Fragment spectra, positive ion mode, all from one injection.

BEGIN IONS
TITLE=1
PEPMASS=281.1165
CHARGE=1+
105.0699 2
107.0491 86 C7H7O+
108.0524 6
133.0647 30 C9H9O+
134.0681 3
145.0647 16 C10H9O+
159.0806 4 C11H11O+
161.0597 20 C10H9O2+
162.0631 2
175.0755 2
187.0753 29 C12H11O2+ loss of C6H6O
188.0787 4
198.0439 2
221.0970 2
235.1117 3
237.0910 2
239.1068 10 C16H15O2+ loss of C2H2O
240.1096 2
245.0961 2
263.1062 26 C18H15O2+ loss of H2O
264.1098 5
281.1166 100 C18H17O3+ (precursor)
END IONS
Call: The ion is C18H17O3+. Retention 2.7 min.

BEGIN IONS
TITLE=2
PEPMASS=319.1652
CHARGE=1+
81.0700 11 C6H9+
84.0808 13 C5H10N+
86.0965 15 C5H12N+
118.1226 20 C6H16NO+
124.0757 27 C7H10NO+
130.0652 20 C9H8N+
150.0912 20 C9H12NO+
152.0705 12 C8H10NO2+
164.0701 10 C9H10NO2+
166.0860 11 C9H12NO2+
173.1287 19 C8H17N2O2+
194.0812 19 C10H12NO3+
195.0885 19 C10H13NO3+•
196.0966 20 C10H14NO3+
246.1354 13 C14H18N2O2+•
257.1643 56 C16H21N2O+ loss of CH2O3
258.1675 11
273.1593 12 C16H21N2O2+ loss of CH2O2
283.1431 18 C17H19N2O2+ loss of 2 H2O
301.1536 74 C17H21N2O3+ loss of H2O
302.1611 15 C17H22N2O3+•
319.1652 100 C17H23N2O4+ (precursor)
END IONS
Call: C17H23N2O4+; most likely C17H22N2O4 as [M+H]+. No structure assigned. Retention 2.6 min.

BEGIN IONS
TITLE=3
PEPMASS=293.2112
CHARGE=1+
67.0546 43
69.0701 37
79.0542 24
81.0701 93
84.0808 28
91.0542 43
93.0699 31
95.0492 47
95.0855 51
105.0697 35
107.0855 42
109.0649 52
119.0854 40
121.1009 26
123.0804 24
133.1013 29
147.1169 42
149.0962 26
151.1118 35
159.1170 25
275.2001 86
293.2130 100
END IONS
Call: Not annotated. Retention 2.9 min.

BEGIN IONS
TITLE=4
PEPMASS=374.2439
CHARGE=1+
95.0604 1
110.0713 23 C5H8N3+
111.0744 1
156.0768 87 C6H10N3O2+
157.0808 5
203.1432 3
219.1745 100 C15H23O+
220.1778 16
232.0943 3
374.2429 1 C21H32N3O3+ (precursor)
END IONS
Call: C21H32N3O3+; most likely C21H31N3O3 as [M+H]+. No structure assigned. Likely class: Carboxylic acids and derivatives. Retention 2.9 min.
Ranked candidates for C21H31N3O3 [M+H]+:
- CC(C)(C)c1cc(CNC(Cc2cnc[nH]2)C(=O)O)cc(C(C)(C)C)c1O (in silico) 0.20
- something else 0.80

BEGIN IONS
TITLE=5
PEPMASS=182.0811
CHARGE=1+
56.9653 1
72.9374 4
81.0702 2
90.9476 2
93.0700 3
95.0492 2
95.0855 2
98.9843 2
107.0853 2
113.9637 29
121.1012 3
123.0804 2
123.1169 2
131.9743 11
136.0757 80 C8H10NO+ loss of CH2O2
137.0793 7
141.9586 6
147.1169 2
159.9694 7
164.0707 100 C9H10NO2+ loss of H2O
165.0742 11
182.0813 2 C9H12NO3+ (precursor)
END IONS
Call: C9H12NO3+; most likely C9H11NO3 as [M+H]+. No structure assigned. Retention 2.7 min.

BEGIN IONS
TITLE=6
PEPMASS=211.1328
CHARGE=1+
55.0184 7 C3H3O+
67.0546 17 C5H7+
69.0702 11 C5H9+
79.0544 9 C6H7+
81.0700 51 C6H9+
91.0542 26 C7H7+
93.0699 9 C7H9+
95.0855 8 C7H11+
97.0648 14 C6H9O+
105.0699 32 C8H9+
107.0855 12 C8H11+
109.0648 9 C7H9O+
119.0855 35 C9H11+ loss of C3H8O3
121.1012 22
123.1168 31 C9H15+ loss of C3H4O3
129.0698 9 C10H9+ loss of C2H10O3
133.1011 11
147.1168 100 C11H15+ loss of CH2O2 + H2O
148.1201 13
157.1013 29 C12H13+ loss of 3 H2O
165.1274 21 C11H17O+ loss of CH2O2
175.1118 26 C12H15O+ loss of 2 H2O
END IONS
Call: The ion is C12H19O3+. May be an in-source fragment. Retention 2.8 min.

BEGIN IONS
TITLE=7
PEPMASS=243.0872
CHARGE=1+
56.9654 1
84.0807 1
95.0855 1
172.0870 16 C10H10N3+ loss of C2HNO2
173.0907 2
174.1030 1
189.0849 1
190.0974 1
192.1020 1
198.0659 2 C11H8N3O+ loss of CH3NO
200.0818 3 C11H10N3O+ loss of HNCO
216.0770 14 C11H10N3O2+ loss of HCN
217.0800 2
218.0924 1
243.0876 100 C12H11N4O2+ (precursor)
END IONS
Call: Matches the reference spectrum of lumichrome. Formula C12H10N4O2, ion [M+H]+, structure Cc1cc2nc3nc(O)nc(O)c3nc2cc1C. Stereochemistry is not determined. Compound class: Organoheterocyclic compounds > Pteridines and derivatives. Retention 2.7 min.

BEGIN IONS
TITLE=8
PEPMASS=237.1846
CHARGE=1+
67.0546 9 C5H7+
69.0702 8 C5H9+
81.0700 32 C6H9+
83.0856 9 C6H11+
95.0855 100 C7H11+
96.0888 7
97.1012 13 C7H13+
107.0855 12 C8H11+
109.1012 54 C8H13+
110.1044 5
111.1167 6 C8H15+
121.1011 32
123.1167 22 C9H15+
135.1166 7 C10H15+
137.1324 12 C10H17+
139.1116 9 C9H15O+ loss of C6H10O
157.1222 7 C9H17O2+ loss of C6H8
163.1118 6 C11H15O+ loss of C4H10O
177.1637 14 C13H21+ loss of C2H4O2
181.1223 5 C11H17O2+ loss of C4H8
219.1742 8 C15H23O+ loss of H2O
237.1847 39 C15H25O2+ (precursor)
END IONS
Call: C15H25O2+; most likely C15H24O2 as [M+H]+. No structure assigned. Retention 2.9 min.

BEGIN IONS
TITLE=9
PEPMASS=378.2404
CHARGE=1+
69.0702 7 C5H9+
70.0654 13 C4H8N+
72.0810 33 C4H10N+
81.0700 7 C6H9+
84.0809 12 C5H10N+
85.0649 7 C5H9O+
86.0965 100 C5H12N+
93.0697 5 C7H9+
95.0854 9 C7H11+
107.0856 7 C8H11+
109.1009 7 C8H13+
111.0806 6 C7H11O+
116.0708 6 C5H10NO2+
120.0807 42 C8H10N+
121.1011 6
166.0859 7 C9H12NO2+
185.1648 45 C10H21N2O+
213.1599 17 C11H21N2O2+
233.1649 29 C14H21N2O+
261.1596 6 C15H21N2O2+
289.1798 5 C18H25O3+ loss of C2H7N3O
323.1967 8 C17H27N2O4+ loss of C3H5N
END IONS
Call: C20H32N3O4+; most likely C20H31N3O4 as [M+H]+. No structure assigned. Retention 2.6 min.
Ranked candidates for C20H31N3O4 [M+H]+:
- Ile-Phe-Val, CCC(C)C(N)C(=O)NC(Cc1ccccc1)C(=O)NC(C(=O)O)C(C)C 0.23
- Leu-Phe-Val, CC(C)CC(N)C(=O)NC(Cc1ccccc1)C(=O)NC(C(=O)O)C(C)C 0.05
- Leu-Val-Phe, CC(C)CC(N)C(=O)NC(C(=O)NC(Cc1ccccc1)C(=O)O)C(C)C 0.04
- something else 0.68

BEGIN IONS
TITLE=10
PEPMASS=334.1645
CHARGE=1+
105.0699 2
107.0491 29 C7H7O+
108.0524 2
109.1013 1
133.0648 53 C9H9O+
134.0680 5
145.0647 10 C10H9O+
159.0806 2
161.0596 6 C10H9O2+
179.0703 3
187.0753 24 C12H11O2+
188.0787 3
205.0859 13 C12H13O3+
206.0894 2
235.1118 2
239.1066 5 C16H15O2+ loss of C2H9NO3
263.1063 17 C18H15O2+ loss of H9NO3
264.1101 4
271.1691 1
281.1167 100 C18H17O3+ loss of 2 H2O + NH3
282.1201 22
299.1269 2
END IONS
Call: C18H24NO5+; most likely C18H20O5 as [M+NH4]+. No structure assigned. Retention 2.7 min.

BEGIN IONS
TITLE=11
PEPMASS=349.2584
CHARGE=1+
67.0545 23 C5H7+
69.0702 20 C5H9+
81.0700 43 C6H9+
83.0856 20 C6H11+
85.0648 19 C5H9O+
93.0699 31 C7H9+
95.0855 39 C7H11+
107.0855 32 C8H11+
109.1011 22 C8H13+
121.1011 48
133.1011 20
135.1167 51 C10H15+
147.1168 23 C11H15+
149.1325 23 C11H17+
161.1326 18 C12H17+
164.0707 23
224.0918 68
259.2053 23 C18H27O+ loss of H10O5
277.2157 100 C18H29O2+ loss of H8O4
278.2189 25
295.0957 18
295.2261 34 C18H31O3+ loss of 3 H2O
END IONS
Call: C18H37O6+; most likely C18H36O6 as [M+H]+. No structure assigned. Likely class: Fatty Acyls. Retention 2.9 min.
Ranked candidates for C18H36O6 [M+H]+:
- 9,10,12,13-Tetrahydroxyoctadecanoic acid, CCCCCC(O)C(O)CC(O)C(O)CCCCCCCC(=O)O 0.19
- O=C(O)CCCCCCCC(O)CCC(O)C(O)CCCCCO (in silico) 0.05
- something else 0.76

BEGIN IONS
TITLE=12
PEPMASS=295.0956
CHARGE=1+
81.0701 1
84.0808 1
107.0490 2 C7H7O+
107.0854 1
145.0649 1
153.0909 1
173.0597 1
201.0544 1
207.0804 2
221.0962 12 C16H13O+ loss of C2H2O3
222.0997 2
225.0908 5 C15H13O2+ loss of C3H2O2
226.0938 1
239.1071 1
249.0908 21 C17H13O2+ loss of CH2O2
250.0943 4
253.0850 1
267.1012 45 C17H15O3+ loss of CO
268.1047 9
277.0855 7 C18H13O3+ loss of H2O
278.0890 2
295.0959 100 C18H15O4+ (precursor)
END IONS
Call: The ion is C18H15O4+. Retention 2.9 min.

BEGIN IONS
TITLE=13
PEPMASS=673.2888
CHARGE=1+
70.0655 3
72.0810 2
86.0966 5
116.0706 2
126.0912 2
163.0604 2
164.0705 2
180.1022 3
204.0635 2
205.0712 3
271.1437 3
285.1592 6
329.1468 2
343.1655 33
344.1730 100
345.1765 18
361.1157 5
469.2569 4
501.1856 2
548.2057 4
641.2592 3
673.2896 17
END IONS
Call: Unassigned. Retention 2.9 min.

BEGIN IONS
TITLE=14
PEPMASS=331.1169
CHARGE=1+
81.0700 2
84.0808 1
121.0647 3
123.0440 16 C7H7O2+
124.0468 1
149.0597 100 C9H9O2+
150.0630 10
161.0597 7 C10H9O2+
165.0546 12 C9H9O3+
166.0580 1
225.0907 1
249.0902 1
267.1007 1
277.0853 2
280.0726 2
295.0957 9 C18H15O4+ loss of 2 H2O
296.0989 2
313.1061 10 C18H17O5+ loss of H2O
314.1087 2
331.1164 2 C18H19O6+ (precursor)
END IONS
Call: C18H19O6+; most likely C18H18O6 as [M+H]+. No structure assigned. Likely class: Furanoid lignans. Retention 2.5 min.
Ranked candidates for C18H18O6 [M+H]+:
- 3,4-bis[(3,4-dihydroxyphenyl)methyl]oxolan-2-one, O=C1OCC(Cc2ccc(O)c(O)c2)C1Cc1ccc(O)c(O)c1 0.13
- O=C1OCC(Cc2cc(O)cc(O)c2)C1Cc1cc(O)cc(O)c1 (in silico) 0.06
- something else 0.81

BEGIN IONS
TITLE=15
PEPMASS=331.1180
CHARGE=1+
81.0701 4 C6H9+
84.0810 4
86.0968 3
93.0700 3
95.0857 3
107.0492 9 C7H7O+
107.0855 3
109.1013 3
121.1012 3
186.0912 4
221.0962 13 C16H13O+
225.0912 11 C15H13O2+
227.1055 4 C15H15O2+
249.0908 24 C17H13O2+ loss of CH6O4
250.0947 6
253.0855 10 C16H13O3+ loss of C2H6O3
267.1013 47 C17H15O3+ loss of CH2O2 + H2O
268.1046 10
277.0854 12 C18H13O3+ loss of 3 H2O
295.0959 100 C18H15O4+ loss of 2 H2O
296.0993 22
313.1054 3
END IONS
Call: C18H19O6+; most likely C18H18O6 as [M+H]+. No structure assigned. Retention 2.9 min.
Ranked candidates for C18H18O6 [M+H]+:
- O=C(O)CCc1ccc(O)c(-c2cc(CCC(=O)O)ccc2O)c1 0.26
- O=C(O)CCc1ccc(Oc2cc(CCC(=O)O)ccc2O)cc1 0.08
- something else 0.66

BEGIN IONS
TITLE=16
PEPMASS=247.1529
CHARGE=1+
67.0546 5 C5H7+
81.0700 17 C6H9+
91.0543 7 C7H7+
105.0699 13 C8H9+
107.0855 10 C8H11+
119.0856 11 C9H11+
121.1012 11
123.1168 16 C9H15+
124.0870 15
133.1012 5
147.1168 77 C11H15+
148.1202 10
157.1013 14 C12H13+ loss of H10O5
165.1274 36 C11H17O+ loss of CH6O4
166.1308 5
175.1118 20 C12H15O+ loss of H8O4
185.0359 7
193.1224 16 C12H17O2+ loss of 3 H2O
194.0411 11
211.1324 8 C12H19O3+ loss of 2 H2O
229.1434 100 C12H21O4+ loss of H2O
230.1467 15
END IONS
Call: C12H23O5+; most likely C12H22O5 as [M+H]+. No structure assigned. Retention 2.8 min.
Ranked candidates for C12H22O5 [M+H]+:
- 3-hydroxydodecanedioic acid, O=C(O)CCCCCCCCC(O)CC(=O)O 0.30
- 6-hydroxydodecanedioic acid, O=C(O)CCCCCC(O)CCCCC(=O)O 0.08
- 5-hydroxydodecanedioic acid, O=C(O)CCCCCCC(O)CCCC(=O)O 0.05
- something else 0.57

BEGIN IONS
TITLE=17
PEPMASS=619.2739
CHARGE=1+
70.0654 13 C4H8N+
72.0810 10 C4H10N+
84.0809 6 C5H10N+
86.0965 14 C5H12N+
116.0706 8 C5H10NO2+
120.0810 6 C8H10N+
122.0600 24 C7H8NO+
140.0706 100 C7H10NO2+
141.0738 6
148.0038 11
148.0756 94 C9H10NO+
149.0789 9
174.0554 8 C10H8NO2+
229.1343 8 C14H17N2O+
287.1385 77 C16H19N2O3+
288.1429 16
289.1542 52 C16H21N2O3+
290.1587 7
313.1174 8 C17H17N2O4+
392.1965 5 C23H26N3O3+
434.2073 13 C25H28N3O4+
435.2123 5
END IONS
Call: C33H39N4O8+; most likely C33H38N4O8 as [M+H]+. No structure assigned. Likely class: Tetrapyrroles and derivatives. Retention 3.0 min.
Ranked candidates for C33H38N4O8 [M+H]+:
- C=CC1=C(C)C(Cc2[nH]c(C3c4[nH]c(CC5NC(=O)C(C)=C5CCO)c(C)c4C(=O)C3C(=O)O)c(CCC(=O)O)c2C)NC1=O (in silico) 0.19
- something else 0.81

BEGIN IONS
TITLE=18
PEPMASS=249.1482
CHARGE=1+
81.0701 12 C6H9+
95.0856 15 C7H11+
105.0699 24 C8H9+
107.0855 23 C8H11+
113.0962 9 C7H13O+
119.0856 25 C9H11+
121.1011 9
131.0855 14 C10H11+
145.1012 34 C11H13+
159.1168 12 C12H15+ loss of C3H6O3
161.1325 20 C12H17+ loss of C3H4O3
163.1117 41 C11H15O+ loss of C4H6O2
175.1480 11 C13H19+ loss of C2H2O3
185.1324 24 C14H17+ loss of CH2O2 + H2O
187.1480 13 C14H19+ loss of CH2O3
189.1273 78 C13H17O+ loss of C2H4O2
190.1304 11
203.1431 50 C14H19O+ loss of CH2O2
221.1538 16 C14H21O2+ loss of CO
231.1380 100 C15H19O2+ loss of H2O
232.1414 19
249.1476 27 C15H21O3+ (precursor)
END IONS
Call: The ion is C15H21O3+. Retention 2.5 min.

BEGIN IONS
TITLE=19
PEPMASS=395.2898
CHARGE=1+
67.0547 12 C5H7+
70.0655 23 C4H8N+
72.0811 65 C4H10N+
81.0701 28 C6H9+
84.0809 19 C5H10N+
86.0965 18 C5H12N+
93.0700 19 C7H9+
95.0492 25 C6H7O+
95.0856 22 C7H11+
107.0857 22 C8H11+
109.0649 23 C7H9O+
109.1013 23 C8H13+
120.0809 16 C8H10N+
121.1014 22
151.1118 16 C10H15O+
175.0754 15 C11H11O2+
179.1071 13 C11H15O2+
342.2433 18 C22H32NO2+ loss of 2 H2O + NH3
359.2694 22 C22H35N2O2+ loss of 2 H2O
377.2802 100 C22H37N2O3+ loss of H2O
378.2834 24
395.2906 61 C22H39N2O4+ (precursor)
END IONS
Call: The ion is C22H39N2O4+. Retention 2.8 min.

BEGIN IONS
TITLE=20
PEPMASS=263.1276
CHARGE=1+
55.0184 19 C3H3O+
79.0545 25 C6H7+
81.0702 16 C6H9+
83.0857 15 C6H11+
91.0543 33 C7H7+
93.0700 56 C7H9+
95.0856 12 C7H11+
105.0698 11 C8H9+
107.0491 17 C7H7O+
109.0649 16 C7H9O+
111.0805 37 C7H11O+
123.0441 11 C7H7O2+
125.0598 33 C7H9O2+
127.0754 46 C7H11O2+
133.0649 12 C9H9O+
137.0597 25 C8H9O2+
139.0753 100 C8H11O2+
140.0784 11
161.0597 13 C10H9O2+
217.1224 49 C14H17O2+ loss of CH2O2
245.1167 23 C15H17O3+ loss of H2O
263.1269 32 C15H19O4+ (precursor)
END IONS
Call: The ion is C15H19O4+. Retention 2.9 min.

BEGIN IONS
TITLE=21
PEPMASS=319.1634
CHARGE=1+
106.0650 2
124.0756 6 C7H10NO+
126.0913 2
132.0807 3
134.0600 2
135.0679 2
136.0758 2
148.0756 98 C9H10NO+
149.0789 10
166.0862 100 C9H12NO2+
167.0897 11
176.0706 4 C10H10NO2+
194.0810 55 C10H12NO3+
195.0844 7
231.1491 4 C14H19N2O+ loss of C3H4O3
259.1436 4
273.1592 25 C16H21N2O2+ loss of CH2O2
274.1627 5
291.1696 3
301.1536 15 C17H21N2O3+ loss of H2O
302.1572 3
319.1646 4 C17H23N2O4+ (precursor)
END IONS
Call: C17H23N2O4+; most likely C17H22N2O4 as [M+H]+. No structure assigned. Retention 2.9 min.

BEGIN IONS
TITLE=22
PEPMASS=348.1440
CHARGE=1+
221.0961 5 C16H13O+
225.0910 4 C15H13O2+
249.0907 11 C17H13O2+ loss of CH9NO4
250.0941 2
253.0856 4 C16H13O3+ loss of C2H9NO3
267.1012 31 C17H15O3+ loss of CH7NO3
268.1046 6
277.0854 4
285.1115 2
295.0957 100 C18H15O4+ loss of 2 H2O + NH3
296.0990 23
313.1062 10 C18H17O5+ loss of H2O + NH3
314.1093 3
END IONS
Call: C18H22NO6+; most likely C18H18O6 as [M+NH4]+. No structure assigned. Retention 2.9 min.

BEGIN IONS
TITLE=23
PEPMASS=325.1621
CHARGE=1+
67.0545 1
69.0706 1
70.0654 2
81.0700 2
84.0809 4
86.0964 3
93.0697 1
95.0855 2
97.0648 2
107.0852 2
115.0753 2
119.0854 2
120.0812 2
159.1169 2
203.1430 2
244.0426 7
262.1184 2
263.1613 100 C14H24NaO3+ loss of CH2O3
264.1647 17
307.1506 27 C15H24NaO5+ loss of H2O
308.1541 6
325.1613 34 C15H26NaO6+ (precursor)
END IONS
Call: C15H26NaO6+; most likely C15H26O6 as [M+Na]+. No structure assigned. Retention 2.5 min.

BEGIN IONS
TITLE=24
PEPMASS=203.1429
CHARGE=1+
69.0701 3
97.0648 1
105.0699 1
119.0854 81 C9H11+ loss of C5H8O
120.0887 9
131.0855 2
133.0645 1
144.0933 4
145.1016 1
149.0721 1
157.1012 3
158.0776 2
159.1168 100 C12H15+ loss of C2H4O
160.1201 14
174.0912 2
175.1477 1
185.1323 2
203.1428 18 C14H19O+ (precursor)
END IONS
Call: The ion is C14H19O+. Retention 2.5 min.

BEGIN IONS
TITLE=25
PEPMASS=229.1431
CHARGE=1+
67.0546 7 C5H7+
69.0702 6 C5H9+
81.0700 24 C6H9+
91.0542 10 C7H7+
93.0699 5 C7H9+
97.0648 8 C6H9O+
105.0699 16 C8H9+
107.0855 7 C8H11+
109.0648 5 C7H9O+
119.0855 15 C9H11+
121.1012 14
123.1168 23 C9H15+
133.1011 6
147.1168 100 C11H15+ loss of CH6O4
148.1201 13
157.1013 18 C12H13+ loss of H8O4
165.1274 46 C11H17O+ loss of CH2O2 + H2O
166.1308 6
175.1118 22 C12H15O+ loss of 3 H2O
193.1222 11 C12H17O2+ loss of 2 H2O
211.1325 6
229.1434 97 C12H21O4+ (precursor)
END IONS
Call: Tentative: FA 12:2;O2 (C12H20O4, [M+H]+). Only the carbons, unsaturation and extra oxygens of the chain are known. (fatty acid). Retention 2.8 min.

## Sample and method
Organism or sample type: Mus musculus
Instrument: Q Exactive
Preparation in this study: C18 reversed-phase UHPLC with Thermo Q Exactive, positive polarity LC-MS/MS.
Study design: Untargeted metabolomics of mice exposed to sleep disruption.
Treatment: sleep disruption (group not specified)
Strain: C57BL/6N
Method: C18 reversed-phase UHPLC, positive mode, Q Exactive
Project: ONR MouseStudy
